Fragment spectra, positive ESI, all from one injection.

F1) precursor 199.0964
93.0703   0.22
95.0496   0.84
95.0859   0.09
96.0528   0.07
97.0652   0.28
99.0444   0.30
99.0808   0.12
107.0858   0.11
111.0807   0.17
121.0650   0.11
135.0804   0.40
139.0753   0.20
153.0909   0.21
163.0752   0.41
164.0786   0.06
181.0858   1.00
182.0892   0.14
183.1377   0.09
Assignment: Ion formula C10H15O4+; adduct and structure open. Estimated probability 1.00. RT 116 s.

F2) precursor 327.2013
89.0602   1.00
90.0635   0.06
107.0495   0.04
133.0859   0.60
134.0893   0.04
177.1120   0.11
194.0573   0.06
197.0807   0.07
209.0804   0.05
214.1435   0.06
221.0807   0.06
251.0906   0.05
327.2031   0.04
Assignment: Fragment formulas: 177.1120 C8H17O4+, 107.0495 C7H7O+, 89.0602 C4H9O2+. heptaethylene glycol, OCCOCCOCCOCCOCCOCCOCCO; C14H30O8, [M+H]+. No standard was run. Estimated probability 0.91. RT 113 s.
Candidates for C14H30O8 [M+H]+, with the chance of each: heptaethylene glycol, OCCOCCOCCOCCOCCOCCOCCO (91%); not listed (9%)

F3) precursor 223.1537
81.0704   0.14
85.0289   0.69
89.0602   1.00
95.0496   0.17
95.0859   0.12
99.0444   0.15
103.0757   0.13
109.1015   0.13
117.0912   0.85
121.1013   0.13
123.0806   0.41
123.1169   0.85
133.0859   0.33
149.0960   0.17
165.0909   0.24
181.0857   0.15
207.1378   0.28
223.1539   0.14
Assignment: C10H23O5+; most likely C10H22O5 as [M+H]+. No structure assigned. Estimated probability 0.98. RT 116 s.

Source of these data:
Organism listed for the study: Bike
Instrument: Q Exactive
Study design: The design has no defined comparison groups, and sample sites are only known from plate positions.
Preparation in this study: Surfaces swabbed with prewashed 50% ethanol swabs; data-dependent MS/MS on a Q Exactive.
This injection: extract: 50% ethanol swab; setting: bike and helmet surfaces; material: swab of bike, helmet or lock surface
Project: Wide MS Course Human Habitat Group 1
